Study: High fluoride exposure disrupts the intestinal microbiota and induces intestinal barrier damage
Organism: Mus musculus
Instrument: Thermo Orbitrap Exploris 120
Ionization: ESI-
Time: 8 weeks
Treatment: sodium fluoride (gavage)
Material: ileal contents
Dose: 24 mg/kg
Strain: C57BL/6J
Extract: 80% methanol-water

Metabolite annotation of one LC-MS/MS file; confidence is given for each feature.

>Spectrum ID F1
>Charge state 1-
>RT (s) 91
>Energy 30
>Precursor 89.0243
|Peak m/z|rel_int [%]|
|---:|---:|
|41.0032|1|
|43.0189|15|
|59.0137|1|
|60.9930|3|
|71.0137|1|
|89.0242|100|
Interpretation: The ion is C3H5O3-. May be an in-source fragment. (p = 1.00).
Assigned peaks: 89.0242 = C3H5O3- (precursor) | 71.0137 = C3H3O2- loss of H2O | 60.9930 = CHO3- loss of C2H4 | 59.0137 = C2H3O2- loss of CH2O | 43.0189 = C2H3O- loss of CH2O2 | 41.0032 = C2HO- loss of CH4O2

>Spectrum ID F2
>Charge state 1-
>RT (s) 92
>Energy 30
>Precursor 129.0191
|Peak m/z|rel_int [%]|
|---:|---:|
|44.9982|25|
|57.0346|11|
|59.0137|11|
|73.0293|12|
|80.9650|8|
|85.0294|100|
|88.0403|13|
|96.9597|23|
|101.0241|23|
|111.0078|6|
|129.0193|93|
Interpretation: The ion is C5H5O4-. May be an in-source fragment. (p = 1.00).
Assigned peaks: 129.0193 = C5H5O4- (precursor) | 111.0078 = C5H3O3- loss of H2O | 101.0241 = C4H5O3- loss of CO | 85.0294 = C4H5O2- loss of CO2 | 73.0293 = C3H5O2- loss of C2O2 | 59.0137 = C2H3O2- loss of C3H2O2 | 57.0346 = C3H5O- loss of C2O3 | 44.9982 = CHO2- loss of C4H4O2

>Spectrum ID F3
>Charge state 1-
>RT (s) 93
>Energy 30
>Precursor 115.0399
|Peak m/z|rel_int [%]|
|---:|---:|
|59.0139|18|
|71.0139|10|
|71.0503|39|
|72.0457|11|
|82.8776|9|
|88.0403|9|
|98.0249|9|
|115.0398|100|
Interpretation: C5H7O3-; most likely C5H8O3 as [M-H]-. No structure assigned. Likely class: Fatty Acyls. (p = 0.95).
Possible structures for C5H8O3 [M-H]- (probability): 5-oxopentanoate, O=CCCCC(=O)O 55% | Levulinic acid, CC(=O)CCC(=O)O 4% | other 41%
Assigned peaks: 115.0398 = C5H7O3- (precursor) | 71.0503 = C4H7O- loss of CO2 | 71.0139 = C3H3O2- loss of C2H4O | 59.0139 = C2H3O2- loss of C3H4O

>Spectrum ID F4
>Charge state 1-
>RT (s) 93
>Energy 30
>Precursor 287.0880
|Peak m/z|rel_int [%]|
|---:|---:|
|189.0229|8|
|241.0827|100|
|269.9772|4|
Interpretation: The ion is C11H15N2O7-. Another ion of the same compound would help confirm this. (p = 0.96).
Assigned peaks: 241.0827 = C10H13N2O5- loss of CH2O2

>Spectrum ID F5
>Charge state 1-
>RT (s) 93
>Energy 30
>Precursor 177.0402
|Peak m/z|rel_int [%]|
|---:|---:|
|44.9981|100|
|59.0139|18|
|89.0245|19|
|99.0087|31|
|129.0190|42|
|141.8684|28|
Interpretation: The ion is C6H9O6-. (p = 1.00).
Assigned peaks: 129.0190 = C5H5O4- loss of CH4O2 | 99.0087 = C4H3O3- loss of C2H6O3 | 89.0245 = C3H5O3- loss of C3H4O3 | 59.0139 = C2H3O2- | 44.9981 = CHO2-

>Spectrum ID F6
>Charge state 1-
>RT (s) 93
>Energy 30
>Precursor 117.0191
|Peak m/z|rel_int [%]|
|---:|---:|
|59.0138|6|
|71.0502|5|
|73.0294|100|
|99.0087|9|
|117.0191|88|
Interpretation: The ion is C4H5O4-. (p = 1.00).
Assigned peaks: 117.0191 = C4H5O4- (precursor) | 99.0087 = C4H3O3- loss of H2O | 73.0294 = C3H5O2- loss of CO2 | 59.0138 = C2H3O2- loss of C2H2O2

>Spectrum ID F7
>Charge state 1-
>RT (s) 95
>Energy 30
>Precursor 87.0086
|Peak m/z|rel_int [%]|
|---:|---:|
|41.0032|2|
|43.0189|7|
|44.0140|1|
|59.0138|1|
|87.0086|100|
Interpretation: The ion is C3H3O3-. (p = 1.00).
Assigned peaks: 87.0086 = C3H3O3- (precursor) | 59.0138 = C2H3O2- loss of CO | 43.0189 = C2H3O- loss of CO2 | 41.0032 = C2HO- loss of CH2O2

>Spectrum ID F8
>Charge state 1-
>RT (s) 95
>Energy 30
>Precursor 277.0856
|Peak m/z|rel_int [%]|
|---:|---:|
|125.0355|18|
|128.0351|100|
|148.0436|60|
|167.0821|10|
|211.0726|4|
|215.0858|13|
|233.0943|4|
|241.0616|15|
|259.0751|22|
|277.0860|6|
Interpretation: Putatively gamma-Glutamylmethionine (C10H18N2O5S, [M-H]-): C(O)(CCC(N)C(=O)O)=NC(CCSC)C(=O)O. Class: Organic acids and derivatives > Carboxylic acids and derivatives.
Assigned peaks: 277.0860 = C10H17N2O5S- (precursor) | 259.0751 = C10H15N2O4S- loss of H2O | 215.0858 = C9H15N2O2S- loss of CH2O3 | 211.0726 = C9H11N2O4- loss of CH6OS | 167.0821 = C8H11N2O2- | 148.0436 = C5H10NO2S- | 128.0351 = C5H6NO3-

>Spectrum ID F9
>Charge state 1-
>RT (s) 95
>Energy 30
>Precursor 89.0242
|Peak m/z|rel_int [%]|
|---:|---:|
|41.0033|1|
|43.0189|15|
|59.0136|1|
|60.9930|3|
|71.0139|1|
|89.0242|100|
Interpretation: The ion is C3H5O3-. May be an in-source fragment. (p = 1.00).
Assigned peaks: 89.0242 = C3H5O3- (precursor) | 71.0139 = C3H3O2- loss of H2O | 60.9930 = CHO3- loss of C2H4 | 59.0136 = C2H3O2- loss of CH2O | 43.0189 = C2H3O- loss of CH2O2 | 41.0033 = C2HO- loss of CH4O2

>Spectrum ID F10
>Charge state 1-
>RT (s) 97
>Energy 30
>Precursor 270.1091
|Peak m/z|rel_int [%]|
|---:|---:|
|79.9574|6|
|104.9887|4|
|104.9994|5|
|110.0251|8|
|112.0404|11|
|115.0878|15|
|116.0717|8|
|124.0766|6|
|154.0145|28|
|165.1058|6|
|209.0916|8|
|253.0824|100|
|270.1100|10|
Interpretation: Tentative composition C11H16N3O5-. (p = 0.83).
Assigned peaks: 270.1100 = C11H16N3O5- (precursor) | 253.0824 = C11H13N2O5- loss of NH3 | 154.0145 = C6H4NO4- | 124.0766 = C7H10NO- | 116.0717 = C5H10NO2- | 115.0878 = C5H11N2O- | 112.0404 = C5H6NO2- | 110.0251 = C5H4NO2-

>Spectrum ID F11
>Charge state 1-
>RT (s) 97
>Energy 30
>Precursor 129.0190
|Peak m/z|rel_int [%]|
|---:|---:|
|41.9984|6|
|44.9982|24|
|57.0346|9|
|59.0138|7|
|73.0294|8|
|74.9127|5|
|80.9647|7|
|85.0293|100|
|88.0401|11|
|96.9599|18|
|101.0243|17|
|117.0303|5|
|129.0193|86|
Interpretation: C5H5O4-; most likely C5H6O4 as [M-H]-. No structure assigned. (p = 0.93).
Possible structures for C5H6O4 [M-H]- (probability): Citraconic acid, CC(=CC(=O)O)C(=O)O 16% | 2-methyl-3,4-dioxobutanoic acid, CC(C(=O)O)C(=O)C=O 7% | O=C1CCC(C(=O)O)O1 4% | 2,5-dioxopentanoic acid, O=CCCC(=O)C(=O)O 4% | other 69%
Assigned peaks: 129.0193 = C5H5O4- (precursor) | 101.0243 = C4H5O3- loss of CO | 85.0293 = C4H5O2- loss of CO2 | 73.0294 = C3H5O2- loss of C2O2 | 59.0138 = C2H3O2- loss of C3H2O2 | 57.0346 = C3H5O- loss of C2O3 | 44.9982 = CHO2- loss of C4H4O2

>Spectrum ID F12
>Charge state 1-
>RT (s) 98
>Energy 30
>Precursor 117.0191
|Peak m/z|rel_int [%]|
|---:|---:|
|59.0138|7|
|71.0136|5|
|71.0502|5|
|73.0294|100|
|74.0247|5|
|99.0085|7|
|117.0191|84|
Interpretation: The ion is C4H5O4-. (p = 1.00).
Assigned peaks: 117.0191 = C4H5O4- (precursor) | 99.0085 = C4H3O3- loss of H2O | 73.0294 = C3H5O2- loss of CO2 | 71.0136 = C3H3O2- loss of CH2O2 | 59.0138 = C2H3O2- loss of C2H2O2

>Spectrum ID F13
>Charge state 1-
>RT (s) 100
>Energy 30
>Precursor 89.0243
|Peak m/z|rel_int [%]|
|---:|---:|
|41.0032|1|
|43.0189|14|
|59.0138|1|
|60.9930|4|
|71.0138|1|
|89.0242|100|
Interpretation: The ion is C3H5O3-. May be an in-source fragment. (p = 1.00).
Assigned peaks: 89.0242 = C3H5O3- (precursor) | 71.0138 = C3H3O2- loss of H2O | 60.9930 = CHO3- loss of C2H4 | 59.0138 = C2H3O2- loss of CH2O | 43.0189 = C2H3O- loss of CH2O2 | 41.0032 = C2HO- loss of CH4O2

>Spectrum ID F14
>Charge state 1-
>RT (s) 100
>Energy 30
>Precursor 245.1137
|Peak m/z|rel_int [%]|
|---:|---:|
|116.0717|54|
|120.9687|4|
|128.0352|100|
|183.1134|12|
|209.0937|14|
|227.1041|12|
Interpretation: The ion is C10H17N2O5-. Likely class: Carboxylic acids and derivatives. (p = 1.00).
Assigned peaks: 227.1041 = C10H15N2O4- loss of H2O | 209.0937 = C10H13N2O3- loss of 2 H2O | 183.1134 = C9H15N2O2- loss of CH2O3 | 128.0352 = C5H6NO3- | 116.0717 = C5H10NO2-

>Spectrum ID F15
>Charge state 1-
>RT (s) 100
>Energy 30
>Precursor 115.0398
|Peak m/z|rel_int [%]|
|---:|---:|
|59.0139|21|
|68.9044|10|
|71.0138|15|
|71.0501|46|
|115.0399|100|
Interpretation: C5H7O3-; most likely C5H8O3 as [M-H]-. No structure assigned. (p = 0.98).
Possible structures for C5H8O3 [M-H]- (probability): 5-oxopentanoate, O=CCCCC(=O)O 30% | 3-ethyloxirane-2-carboxylic acid, CCC1OC1C(=O)O 8% | 4-hydroxypent-2-enoic acid, CC(O)C=CC(=O)O 8% | 2-Methylacetoacetic acid, CC(=O)C(C)C(=O)O 3% | other 51%
Assigned peaks: 115.0399 = C5H7O3- (precursor) | 71.0501 = C4H7O- loss of CO2 | 71.0138 = C3H3O2- loss of C2H4O | 59.0139 = C2H3O2- loss of C3H4O

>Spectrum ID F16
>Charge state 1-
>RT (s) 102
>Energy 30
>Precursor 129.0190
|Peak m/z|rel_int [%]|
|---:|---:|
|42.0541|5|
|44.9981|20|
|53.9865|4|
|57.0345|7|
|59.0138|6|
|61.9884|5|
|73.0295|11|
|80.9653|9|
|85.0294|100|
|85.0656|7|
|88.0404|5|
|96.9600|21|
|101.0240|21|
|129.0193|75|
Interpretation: C5H5O4-; most likely C5H6O4 as [M-H]-. No structure assigned. (p = 0.93).
Possible structures for C5H6O4 [M-H]- (probability): Citraconic acid, CC(=CC(=O)O)C(=O)O 16% | 2-methyl-3,4-dioxobutanoic acid, CC(C(=O)O)C(=O)C=O 7% | O=C1CCC(C(=O)O)O1 4% | 2,5-dioxopentanoic acid, O=CCCC(=O)C(=O)O 4% | other 69%
Assigned peaks: 129.0193 = C5H5O4- (precursor) | 101.0240 = C4H5O3- loss of CO | 85.0294 = C4H5O2- loss of CO2 | 73.0295 = C3H5O2- loss of C2O2 | 59.0138 = C2H3O2- loss of C3H2O2 | 57.0345 = C3H5O- loss of C2O3 | 44.9981 = CHO2- loss of C4H4O2

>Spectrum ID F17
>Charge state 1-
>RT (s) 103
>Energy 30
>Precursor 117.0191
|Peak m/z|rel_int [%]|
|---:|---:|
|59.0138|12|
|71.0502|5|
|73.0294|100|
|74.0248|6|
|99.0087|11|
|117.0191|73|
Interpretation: The ion is C4H5O4-. (p = 1.00).
Assigned peaks: 117.0191 = C4H5O4- (precursor) | 99.0087 = C4H3O3- loss of H2O | 73.0294 = C3H5O2- loss of CO2 | 59.0138 = C2H3O2- loss of C2H2O2

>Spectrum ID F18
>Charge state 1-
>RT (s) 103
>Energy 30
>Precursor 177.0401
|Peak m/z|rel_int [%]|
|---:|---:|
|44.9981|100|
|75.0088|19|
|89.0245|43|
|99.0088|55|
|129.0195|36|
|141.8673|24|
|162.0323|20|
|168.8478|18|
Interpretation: The ion is C6H9O6-. (p = 1.00).
Assigned peaks: 129.0195 = C5H5O4- loss of CH4O2 | 99.0088 = C4H3O3- loss of C2H6O3 | 89.0245 = C3H5O3- loss of C3H4O3 | 75.0088 = C2H3O3- | 44.9981 = CHO2-
